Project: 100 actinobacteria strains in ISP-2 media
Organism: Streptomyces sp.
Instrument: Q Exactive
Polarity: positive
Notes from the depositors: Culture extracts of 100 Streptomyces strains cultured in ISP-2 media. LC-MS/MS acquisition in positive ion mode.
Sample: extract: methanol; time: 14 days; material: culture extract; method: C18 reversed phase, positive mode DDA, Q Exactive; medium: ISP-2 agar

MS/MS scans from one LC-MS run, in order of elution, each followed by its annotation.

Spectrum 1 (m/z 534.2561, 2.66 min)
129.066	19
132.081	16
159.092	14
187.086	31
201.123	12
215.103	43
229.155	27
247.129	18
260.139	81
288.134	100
Ion C25H36N5O8+, likely [M+H]+ of C25H35N5O8; structure open. Likely class: Polypeptides. Confidence 0.99.
Peak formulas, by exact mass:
288.134 C15H18N3O3+
260.139 C14H18N3O2+
247.129 C10H19N2O5+
229.155 C11H21N2O3+
215.103 C9H15N2O4+
201.123 C9H17N2O3+
187.086 C11H11N2O+
159.092 C10H11N2+
132.081 C9H10N+
129.066 C5H9N2O2+

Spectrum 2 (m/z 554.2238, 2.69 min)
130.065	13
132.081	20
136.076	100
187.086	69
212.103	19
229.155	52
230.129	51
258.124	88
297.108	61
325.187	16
Ion C27H32N5O8+, likely [M+H]+ of C27H31N5O8; structure open. Likely class: Polypeptides. Confidence 0.98.
Peak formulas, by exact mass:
297.108 C13H17N2O6+
258.124 C14H16N3O2+
230.129 C13H16N3O+
229.155 C11H21N2O3+
212.103 C9H14N3O3+
187.086 C11H11N2O+
136.076 C8H10NO+
132.081 C9H10N+
130.065 C9H8N+
Possible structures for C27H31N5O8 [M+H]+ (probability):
0.22 CC(N)C(=O)NC(Cc1c[nH]c2ccccc12)C(=O)NC(Cc1ccc(O)cc1)C(=O)NC(CC(=O)O)C(=O)O (in silico)
0.78 other

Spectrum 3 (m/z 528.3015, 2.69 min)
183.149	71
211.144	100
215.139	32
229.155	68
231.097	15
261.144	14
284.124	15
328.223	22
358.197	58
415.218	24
Ion C24H42N5O8+, likely [M+H]+ of C24H41N5O8; structure open. Confidence 0.91.
Peak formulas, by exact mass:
415.218 C18H31N4O7+ (loss of C6H11NO)
358.197 C16H28N3O6+ (loss of C8H14N2O2)
328.223 C16H30N3O4+
284.124 C12H18N3O5+
261.144 C11H21N2O5+
231.097 C9H15N2O5+
229.155 C11H21N2O3+
215.139 C10H19N2O3+
211.144 C11H19N2O2+
183.149 C10H19N2O+

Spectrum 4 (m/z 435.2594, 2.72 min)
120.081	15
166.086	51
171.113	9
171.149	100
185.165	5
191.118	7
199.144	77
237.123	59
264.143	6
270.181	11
Ion C22H35N4O5+, likely [M+H]+ of C22H34N4O5; structure open. Likely class: Polypeptides. Confidence 0.99.
Peak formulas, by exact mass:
270.181 C13H24N3O3+ (loss of C9H11NO2)
237.123 C12H17N2O3+ (loss of C10H18N2O2)
199.144 C10H19N2O2+
191.118 C11H15N2O+
185.165 C10H21N2O+
171.149 C9H19N2O+
171.113 C8H15N2O2+
166.086 C9H12NO2+
120.081 C8H10N+
Possible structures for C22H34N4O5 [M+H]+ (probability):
0.10 CC(NC(=O)C(NC(=O)C(N)C(C)C)C(C)C)C(=O)NC(Cc1ccccc1)C(=O)O (in silico)
0.90 other

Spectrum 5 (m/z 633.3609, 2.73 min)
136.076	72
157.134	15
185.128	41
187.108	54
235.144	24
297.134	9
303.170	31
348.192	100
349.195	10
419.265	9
Ion C31H49N6O8+, likely [M+H]+ of C31H48N6O8; structure open. Likely class: Polypeptides. Confidence 0.97.
Peak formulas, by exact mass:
348.192 C18H26N3O4+
303.170 C17H23N2O3+
235.144 C13H19N2O2+
187.108 C8H15N2O3+
185.128 C9H17N2O2+
157.134 C8H17N2O+
136.076 C8H10NO+

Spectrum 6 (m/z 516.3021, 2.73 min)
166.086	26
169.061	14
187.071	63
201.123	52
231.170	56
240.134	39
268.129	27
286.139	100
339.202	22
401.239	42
Ion C23H42N5O8+, likely [M+H]+ of C23H41N5O8; structure open. Confidence 0.99.
Peak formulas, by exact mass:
401.239 C18H33N4O6+ (loss of C5H9NO2)
286.139 C12H20N3O5+
268.129 C12H18N3O4+
240.134 C11H18N3O3+
231.170 C11H23N2O3+
201.123 C9H17N2O3+
187.071 C7H11N2O4+
169.061 C7H9N2O3+
166.086 C9H12NO2+

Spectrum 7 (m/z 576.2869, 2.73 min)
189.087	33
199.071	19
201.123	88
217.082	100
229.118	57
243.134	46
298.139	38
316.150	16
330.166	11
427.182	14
Ion C24H42N5O11+, likely [M+H]+ of C24H41N5O11; structure open. Confidence 1.00.
Peak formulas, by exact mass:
427.182 C18H27N4O8+ (loss of C6H15NO3)
330.166 C14H24N3O6+
316.150 C13H22N3O6+
298.139 C13H20N3O5+
243.134 C11H19N2O4+
229.118 C10H17N2O4+
217.082 C8H13N2O5+
201.123 C9H17N2O3+
199.071 C8H11N2O4+
189.087 C7H13N2O4+

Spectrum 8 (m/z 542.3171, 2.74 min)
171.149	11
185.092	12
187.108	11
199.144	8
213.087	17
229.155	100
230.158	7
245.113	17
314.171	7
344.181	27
Ion C25H44N5O8+, likely [M+H]+ of C25H43N5O8; structure open. Confidence 0.99.
Peak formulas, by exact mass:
344.181 C15H26N3O6+ (loss of C10H18N2O2)
314.171 C14H24N3O5+
245.113 C10H17N2O5+
229.155 C11H21N2O3+
213.087 C9H13N2O4+
199.144 C10H19N2O2+
187.108 C8H15N2O3+
185.092 C8H13N2O3+
171.149 C9H19N2O+

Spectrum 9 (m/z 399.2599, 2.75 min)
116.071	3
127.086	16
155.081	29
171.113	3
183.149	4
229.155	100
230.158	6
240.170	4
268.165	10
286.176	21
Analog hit: diprotin A | CCC(C)C(N)C(=O)N1CCCC1C(=O)NC(C(=O)O)C(C)CC | [M+H]+ | delta +57.0215 | +C2H3NO. Likely C19H34N4O5, observed as [M+H]+. Treat the relationship as a lead only.
Peak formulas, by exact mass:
286.176 C13H24N3O4+ (loss of C6H11NO)
268.165 C13H22N3O3+ (loss of C6H13NO2)
240.170 C12H22N3O2+ (loss of C7H13NO3)
229.155 C11H21N2O3+ (loss of C8H14N2O2)
183.149 C10H19N2O+
155.081 C7H11N2O2+
127.086 C6H11N2O+
116.071 C5H10NO2+

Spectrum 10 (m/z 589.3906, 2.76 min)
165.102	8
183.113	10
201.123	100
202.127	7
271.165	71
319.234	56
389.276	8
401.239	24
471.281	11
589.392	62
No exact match. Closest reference: deferoxamine, CC(=O)N(O)CCCCCNC(=O)CCC(=O)N(O)CCCCCNC(=O)CCC(=O)N(O)CCCCCN ([M+H]+ 561.3606), shifted by +28.0313 (+C2H4). Likely C27H52N6O8, observed as [M+H]+. Treat the relationship as a lead only.
Peak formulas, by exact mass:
589.392 precursor
401.239 C18H33N4O6+ (loss of C9H20N2O2)
389.276 C18H37N4O5+
319.234 C14H31N4O4+
201.123 C9H17N2O3+
183.113 C9H15N2O2+
165.102 C9H13N2O+

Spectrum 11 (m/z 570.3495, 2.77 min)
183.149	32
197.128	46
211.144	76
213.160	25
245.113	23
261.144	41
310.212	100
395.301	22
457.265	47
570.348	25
Ion C27H48N5O8+, likely [M+H]+ of C27H47N5O8; structure open. Confidence 0.99.
Peak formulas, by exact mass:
570.348 precursor
457.265 C21H37N4O7+ (loss of C6H11NO)
310.212 C16H28N3O3+
261.144 C11H21N2O5+
245.113 C10H17N2O5+
213.160 C11H21N2O2+
211.144 C11H19N2O2+
197.128 C10H17N2O2+
183.149 C10H19N2O+

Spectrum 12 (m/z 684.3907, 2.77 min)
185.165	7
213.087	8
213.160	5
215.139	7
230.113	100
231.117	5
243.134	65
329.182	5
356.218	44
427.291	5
Ion C31H54N7O10+, likely [M+H]+ of C31H53N7O10; structure open. Likely class: Carboxylic acids and derivatives. Confidence 0.93.
Peak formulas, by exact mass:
243.134 C11H19N2O4+
230.113 C9H16N3O4+
215.139 C10H19N2O3+
213.160 C11H21N2O2+
213.087 C9H13N2O4+
185.165 C10H21N2O+

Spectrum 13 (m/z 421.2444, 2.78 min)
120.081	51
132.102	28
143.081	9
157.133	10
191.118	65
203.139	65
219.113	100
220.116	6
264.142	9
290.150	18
Ion C21H33N4O5+, likely [M+H]+ of C21H32N4O5; structure open. Likely class: Polypeptides. Confidence 1.00.
Peak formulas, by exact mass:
290.150 C15H20N3O3+ (loss of C6H13NO2)
219.113 C12H15N2O2+
203.139 C9H19N2O3+
191.118 C11H15N2O+
157.133 C8H17N2O+
143.081 C6H11N2O2+
132.102 C6H14NO2+
120.081 C8H10N+

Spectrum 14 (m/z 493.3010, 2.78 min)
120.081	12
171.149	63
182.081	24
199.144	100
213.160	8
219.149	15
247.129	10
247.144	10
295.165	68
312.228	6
Ion C25H41N4O6+, likely [M+H]+ of C25H40N4O6; structure open. Confidence 0.99.
Peak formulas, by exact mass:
312.228 C16H30N3O3+ (loss of C9H11NO3)
295.165 C15H23N2O4+ (loss of C10H18N2O2)
247.144 C14H19N2O2+
247.129 C10H19N2O5+
219.149 C13H19N2O+
213.160 C11H21N2O2+
199.144 C10H19N2O2+
182.081 C9H12NO3+
171.149 C9H19N2O+
120.081 C8H10N+

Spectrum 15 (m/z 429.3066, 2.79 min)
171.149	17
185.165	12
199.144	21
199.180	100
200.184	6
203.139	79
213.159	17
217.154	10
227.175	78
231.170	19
Ion C21H41N4O5+, likely [M+H]+ of C21H40N4O5; structure open. Confidence 0.97.
Peak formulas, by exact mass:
231.170 C11H23N2O3+ (loss of C10H18N2O2)
227.175 C12H23N2O2+
217.154 C10H21N2O3+
213.159 C11H21N2O2+
203.139 C9H19N2O3+
199.180 C11H23N2O+
199.144 C10H19N2O2+
185.165 C10H21N2O+
171.149 C9H19N2O+

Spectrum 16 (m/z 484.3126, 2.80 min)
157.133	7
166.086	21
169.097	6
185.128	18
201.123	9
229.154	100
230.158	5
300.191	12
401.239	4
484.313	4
Ion C23H42N5O6+, likely [M+H]+ of C23H41N5O6; structure open. Likely class: Polypeptides. Confidence 0.98.
Peak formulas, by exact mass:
484.313 precursor
300.191 C14H26N3O4+ (loss of C9H16N2O2)
229.154 C11H21N2O3+
201.123 C9H17N2O3+
185.128 C9H17N2O2+
169.097 C8H13N2O2+
166.086 C9H12NO2+
157.133 C8H17N2O+

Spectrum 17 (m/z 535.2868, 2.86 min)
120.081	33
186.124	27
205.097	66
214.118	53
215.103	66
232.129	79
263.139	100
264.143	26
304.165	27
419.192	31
Ion C25H39N6O7+, likely [M+H]+ of C25H38N6O7; structure open. Likely class: Polypeptides. Confidence 0.98.
Peak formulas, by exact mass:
419.192 C20H27N4O6+ (loss of C5H12N2O)
304.165 C16H22N3O3+
263.139 C14H19N2O3+
232.129 C9H18N3O4+
215.103 C9H15N2O4+
214.118 C9H16N3O3+
205.097 C11H13N2O2+
186.124 C8H16N3O2+
120.081 C8H10N+

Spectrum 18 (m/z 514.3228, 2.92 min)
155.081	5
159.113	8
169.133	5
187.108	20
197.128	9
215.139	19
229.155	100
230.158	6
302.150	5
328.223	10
Composition C24H44N5O7+; not identified further. This ion alone may not settle the call. Confidence 0.95.
Peak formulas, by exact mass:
328.223 C16H30N3O4+ (loss of C8H14N2O3)
229.155 C11H21N2O3+
215.139 C10H19N2O3+
197.128 C10H17N2O2+
187.108 C8H15N2O3+
169.133 C9H17N2O+
159.113 C7H15N2O2+
155.081 C7H11N2O2+

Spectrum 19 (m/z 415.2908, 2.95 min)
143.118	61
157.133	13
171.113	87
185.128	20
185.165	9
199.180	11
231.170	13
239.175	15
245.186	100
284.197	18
Ion C20H39N4O5+, likely [M+H]+ of C20H38N4O5; structure open. Confidence 0.99.
Peak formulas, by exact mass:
284.197 C14H26N3O3+ (loss of C6H13NO2)
245.186 C12H25N2O3+ (loss of C8H14N2O2)
239.175 C13H23N2O2+ (loss of C7H16N2O3)
231.170 C11H23N2O3+ (loss of C9H16N2O2)
199.180 C11H23N2O+
185.165 C10H21N2O+
185.128 C9H17N2O2+
171.113 C8H15N2O2+
157.133 C8H17N2O+
143.118 C7H15N2O+

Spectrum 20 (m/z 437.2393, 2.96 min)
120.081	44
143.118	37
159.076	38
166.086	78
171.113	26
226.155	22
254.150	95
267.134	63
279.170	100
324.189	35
Ion C21H33N4O6+, likely [M+H]+ of C21H32N4O6; structure open. Confidence 0.98.
Peak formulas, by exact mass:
279.170 C15H23N2O3+ (loss of C6H10N2O3)
267.134 C13H19N2O4+ (loss of C8H14N2O2)
254.150 C12H20N3O3+ (loss of C9H13NO3)
226.155 C11H20N3O2+
171.113 C8H15N2O2+
166.086 C9H12NO2+
159.076 C6H11N2O3+
143.118 C7H15N2O+
120.081 C8H10N+

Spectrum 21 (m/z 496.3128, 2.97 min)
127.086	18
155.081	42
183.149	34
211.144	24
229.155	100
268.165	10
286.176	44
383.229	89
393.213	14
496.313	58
Ion C24H42N5O6+, likely [M+H]+ of C24H41N5O6; structure open. Confidence 0.97.
Peak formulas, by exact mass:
496.313 precursor
393.213 C19H29N4O5+ (loss of C5H13NO)
383.229 C18H31N4O5+ (loss of C6H11NO)
286.176 C13H24N3O4+
268.165 C13H22N3O3+
229.155 C11H21N2O3+
211.144 C11H19N2O2+
183.149 C10H19N2O+
155.081 C7H11N2O2+
127.086 C6H11N2O+
Possible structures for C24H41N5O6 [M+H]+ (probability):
0.04 CCC(C)C(NC(=O)C1CCCN1C(=O)CNC(=O)C(CC(C)C)NC(=O)C1CCCN1)C(=O)O (in silico)
0.03 CC(C)CC(N)C(=O)N1CCCC1C(=O)NCC(=O)N1CCCC1C(=O)NC(CC(C)C)C(=O)O (in silico)
0.03 CCC(C)C(N)C(=O)N1CCCC1C(=O)NCC(=O)N1CCCC1C(=O)NC(C(=O)O)C(C)CC (in silico)
0.90 other

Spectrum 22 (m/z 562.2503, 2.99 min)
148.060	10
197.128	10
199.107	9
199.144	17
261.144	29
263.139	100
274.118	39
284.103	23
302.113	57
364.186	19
Ion C26H36N5O9+, likely [M+H]+ of C26H35N5O9; structure open. Likely class: Polypeptides. Confidence 0.99.
Peak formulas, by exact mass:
364.186 C18H26N3O5+ (loss of C8H10N2O4)
302.113 C15H16N3O4+
284.103 C15H14N3O3+
274.118 C14H16N3O3+
263.139 C14H19N2O3+
261.144 C11H21N2O5+
199.144 C10H19N2O2+
199.107 C9H15N2O3+
197.128 C10H17N2O2+
148.060 C5H10NO4+

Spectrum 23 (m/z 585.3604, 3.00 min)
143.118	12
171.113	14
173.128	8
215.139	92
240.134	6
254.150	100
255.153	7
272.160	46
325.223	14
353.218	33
Ion C27H49N6O8+, likely [M+H]+ of C27H48N6O8; structure open. Likely class: Polypeptides. Confidence 0.94.
Peak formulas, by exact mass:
272.160 C12H22N3O4+
254.150 C12H20N3O3+
240.134 C11H18N3O3+
215.139 C10H19N2O3+
173.128 C8H17N2O2+
171.113 C8H15N2O2+
143.118 C7H15N2O+

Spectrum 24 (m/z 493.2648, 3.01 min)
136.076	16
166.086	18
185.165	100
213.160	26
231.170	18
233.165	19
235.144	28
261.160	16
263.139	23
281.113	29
Ion C24H37N4O7+, likely [M+H]+ of C24H36N4O7; structure open. Likely class: Polypeptides. Confidence 0.99.
Peak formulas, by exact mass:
281.113 C13H17N2O5+
263.139 C14H19N2O3+
261.160 C15H21N2O2+
235.144 C13H19N2O2+
233.165 C14H21N2O+
231.170 C11H23N2O3+
213.160 C11H21N2O2+
185.165 C10H21N2O+
166.086 C9H12NO2+
136.076 C8H10NO+

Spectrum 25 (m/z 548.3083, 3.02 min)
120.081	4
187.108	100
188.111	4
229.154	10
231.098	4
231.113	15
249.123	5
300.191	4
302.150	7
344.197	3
Ion C25H43N5NaO7+, likely [M+Na]+ of C25H43N5O7; structure open. This ion alone may not settle the call. Confidence 0.90.
Peak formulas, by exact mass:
302.150 C16H20N3O3+
300.191 C14H26N3O4+
249.123 C13H17N2O3+
231.113 C13H15N2O2+
231.098 C9H15N2O5+
229.154 C11H21N2O3+
187.108 C8H15N2O3+
120.081 C8H10N+

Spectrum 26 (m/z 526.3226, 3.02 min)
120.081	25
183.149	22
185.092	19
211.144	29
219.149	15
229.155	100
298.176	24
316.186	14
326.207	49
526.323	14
Ion C25H44N5O7+, likely [M+H]+ of C25H43N5O7; structure open. Likely class: Polypeptides. Confidence 0.99.
Peak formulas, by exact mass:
526.323 precursor
326.207 C16H28N3O4+
316.186 C14H26N3O5+
298.176 C14H24N3O4+
229.155 C11H21N2O3+
219.149 C13H19N2O+
211.144 C11H19N2O2+
185.092 C8H13N2O3+
183.149 C10H19N2O+
120.081 C8H10N+

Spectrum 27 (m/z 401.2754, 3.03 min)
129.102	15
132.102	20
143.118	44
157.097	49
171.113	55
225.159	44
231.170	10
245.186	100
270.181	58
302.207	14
Ion C19H37N4O5+, likely [M+H]+ of C19H36N4O5; structure open. Likely class: Polypeptides. Confidence 0.99.
Peak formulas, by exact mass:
302.207 C14H28N3O4+ (loss of C5H9NO)
270.181 C13H24N3O3+ (loss of C6H13NO2)
245.186 C12H25N2O3+ (loss of C7H12N2O2)
231.170 C11H23N2O3+ (loss of C8H14N2O2)
225.159 C12H21N2O2+ (loss of C7H16N2O3)
171.113 C8H15N2O2+
157.097 C7H13N2O2+
143.118 C7H15N2O+
132.102 C6H14NO2+
129.102 C6H13N2O+

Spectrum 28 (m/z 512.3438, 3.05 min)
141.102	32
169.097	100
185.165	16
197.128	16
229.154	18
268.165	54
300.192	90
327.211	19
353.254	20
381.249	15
Ion C25H46N5O6+, likely [M+H]+ of C25H45N5O6; structure open. Confidence 0.98.
Peak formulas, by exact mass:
381.249 C19H33N4O4+ (loss of C6H13NO2)
353.254 C18H33N4O3+ (loss of C7H13NO3)
300.192 C14H26N3O4+
268.165 C13H22N3O3+
229.154 C11H21N2O3+
197.128 C10H17N2O2+
185.165 C10H21N2O+
169.097 C8H13N2O2+
141.102 C7H13N2O+

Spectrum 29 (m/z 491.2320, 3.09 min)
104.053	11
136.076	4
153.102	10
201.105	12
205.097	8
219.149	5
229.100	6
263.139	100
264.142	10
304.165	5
Ion C24H35N4O5S+, likely [M+H]+ of C24H34N4O5S; structure open. Likely class: Polypeptides. Confidence 1.00.
Peak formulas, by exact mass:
304.165 C16H22N3O3+ (loss of C8H13NO2S)
263.139 C14H19N2O3+
219.149 C13H19N2O+
205.097 C11H13N2O2+
201.105 C9H17N2OS+
153.102 C8H13N2O+
136.076 C8H10NO+
104.053 C4H10NS+
Possible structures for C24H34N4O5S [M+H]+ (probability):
0.10 CSCCC(NC(=O)C1CCCN1)C(=O)N1CCCC1C(=O)NC(Cc1ccccc1)C(=O)O (in silico)
0.90 other

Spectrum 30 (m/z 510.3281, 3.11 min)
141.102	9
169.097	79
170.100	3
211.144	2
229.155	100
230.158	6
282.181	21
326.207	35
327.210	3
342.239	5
Ion C25H44N5O6+, likely [M+H]+ of C25H43N5O6; structure open. Likely class: Polypeptides. Confidence 0.96.
Peak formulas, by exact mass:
342.239 C17H32N3O4+ (loss of C8H12N2O2)
326.207 C16H28N3O4+ (loss of C9H16N2O2)
282.181 C14H24N3O3+
229.155 C11H21N2O3+
169.097 C8H13N2O2+
141.102 C7H13N2O+

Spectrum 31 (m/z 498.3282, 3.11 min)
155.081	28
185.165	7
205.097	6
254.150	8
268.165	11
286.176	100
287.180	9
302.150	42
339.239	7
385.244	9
Ion C24H44N5O6+, likely [M+H]+ of C24H43N5O6; structure open. Likely class: Polypeptides. Confidence 0.92.
Peak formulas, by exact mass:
385.244 C18H33N4O5+ (loss of C6H11NO)
339.239 C17H31N4O3+ (loss of C7H13NO3)
286.176 C13H24N3O4+
268.165 C13H22N3O3+
254.150 C12H20N3O3+
205.097 C11H13N2O2+
185.165 C10H21N2O+
155.081 C7H11N2O2+

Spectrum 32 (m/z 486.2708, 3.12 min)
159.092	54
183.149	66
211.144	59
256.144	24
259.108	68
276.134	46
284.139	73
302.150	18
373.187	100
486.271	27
Ion C25H36N5O5+, likely [M+H]+ of C25H35N5O5; structure open. Likely class: Polypeptides. Confidence 0.99.
Peak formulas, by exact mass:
486.271 precursor
373.187 C19H25N4O4+ (loss of C6H11NO)
302.150 C16H20N3O3+ (loss of C9H16N2O2)
284.139 C16H18N3O2+
276.134 C14H18N3O3+
259.108 C14H15N2O3+
256.144 C15H18N3O+
211.144 C11H19N2O2+
183.149 C10H19N2O+
159.092 C10H11N2+
Possible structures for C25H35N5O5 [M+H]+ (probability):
0.08 CCC(C)C(N)C(=O)N1CCCC1C(=O)NC(Cc1c[nH]c2ccccc12)C(=O)NC(C)C(=O)O (in silico)
0.06 CC(C)CC(N)C(=O)N1CCCC1C(=O)NC(Cc1c[nH]c2ccccc12)C(=O)NC(C)C(=O)O (in silico)
0.86 other

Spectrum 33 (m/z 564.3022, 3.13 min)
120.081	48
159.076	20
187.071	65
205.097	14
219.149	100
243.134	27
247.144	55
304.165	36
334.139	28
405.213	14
Ion C27H42N5O8+, likely [M+H]+ of C27H41N5O8; structure open. Likely class: Polypeptides. Confidence 1.00.
Peak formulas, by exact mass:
405.213 C20H29N4O5+ (loss of C7H13NO3)
334.139 C16H20N3O5+
304.165 C16H22N3O3+
247.144 C14H19N2O2+
243.134 C11H19N2O4+
219.149 C13H19N2O+
205.097 C11H13N2O2+
187.071 C7H11N2O4+
159.076 C6H11N2O3+
120.081 C8H10N+

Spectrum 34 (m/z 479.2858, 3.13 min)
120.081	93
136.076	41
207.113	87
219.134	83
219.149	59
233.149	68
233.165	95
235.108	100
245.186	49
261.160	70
Ion C24H39N4O6+, likely [M+H]+ of C24H38N4O6; structure open. Confidence 0.96.
Peak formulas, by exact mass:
261.160 C15H21N2O2+
245.186 C12H25N2O3+
235.108 C12H15N2O3+
233.165 C14H21N2O+
233.149 C10H21N2O4+
219.149 C13H19N2O+
219.134 C9H19N2O4+
207.113 C11H15N2O2+
136.076 C8H10NO+
120.081 C8H10N+

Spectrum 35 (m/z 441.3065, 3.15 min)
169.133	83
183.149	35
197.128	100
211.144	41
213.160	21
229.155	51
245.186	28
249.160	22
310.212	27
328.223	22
Ion C22H41N4O5+, likely [M+H]+ of C22H40N4O5; structure open. Confidence 0.97.
Peak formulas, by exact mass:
328.223 C16H30N3O4+ (loss of C6H11NO)
310.212 C16H28N3O3+ (loss of C6H13NO2)
249.160 C14H21N2O2+ (loss of C8H20N2O3)
245.186 C12H25N2O3+ (loss of C10H16N2O2)
229.155 C11H21N2O3+
213.160 C11H21N2O2+
211.144 C11H19N2O2+
197.128 C10H17N2O2+
183.149 C10H19N2O+
169.133 C9H17N2O+

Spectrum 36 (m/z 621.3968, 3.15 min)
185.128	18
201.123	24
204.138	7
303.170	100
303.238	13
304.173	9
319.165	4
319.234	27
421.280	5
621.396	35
Ion C31H53N6O7+, likely [M+H]+ of C31H52N6O7; structure open. Likely class: Benzene and substituted derivatives. Confidence 0.91.
Peak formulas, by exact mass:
621.396 precursor
421.280 C22H37N4O4+
319.234 C14H31N4O4+
303.238 C14H31N4O3+
303.170 C17H23N2O3+
204.138 C13H18NO+
201.123 C9H17N2O3+
185.128 C9H17N2O2+

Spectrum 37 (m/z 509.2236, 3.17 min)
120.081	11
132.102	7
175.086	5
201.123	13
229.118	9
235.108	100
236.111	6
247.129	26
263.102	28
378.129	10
Ion C23H33N4O9+, likely [M+H]+ of C23H32N4O9; structure open. Confidence 0.98.
Peak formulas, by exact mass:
378.129 C17H20N3O7+ (loss of C6H13NO2)
263.102 C13H15N2O4+
247.129 C10H19N2O5+
235.108 C12H15N2O3+
229.118 C10H17N2O4+
201.123 C9H17N2O3+
175.086 C10H11N2O+
132.102 C6H14NO2+
120.081 C8H10N+
Possible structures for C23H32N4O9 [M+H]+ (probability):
0.05 CC(C)CC(NC(=O)C(CC(=O)O)NC(=O)C(Cc1ccccc1)NC(=O)C(N)CC(=O)O)C(=O)O (in silico)
0.05 CCC(C)C(NC(=O)C(CC(=O)O)NC(=O)C(Cc1ccccc1)NC(=O)C(N)CC(=O)O)C(=O)O (in silico)
0.90 other

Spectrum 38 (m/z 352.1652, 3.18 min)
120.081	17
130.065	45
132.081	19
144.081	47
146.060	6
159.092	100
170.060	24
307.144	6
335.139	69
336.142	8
Trp-Phe, C20H21N3O3, [M+H]+, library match (level 2). SMILES NC(Cc1c[nH]c2ccccc12)C(=O)NC(Cc1ccccc1)C(=O)O.
Peak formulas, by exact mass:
335.139 C20H19N2O3+ (loss of NH3)
307.144 C19H19N2O2+ (loss of CH3NO)
170.060 C11H8NO+ (loss of C9H14N2O2)
159.092 C10H11N2+ tryptophan immonium
146.060 C9H8NO+
144.081 C10H10N+
132.081 C9H10N+ (piece *Cc1c[nH]c2ccccc12)
130.065 C9H8N+ indolylmethyl (quinolinium)
120.081 C8H10N+ phenylalanine immonium
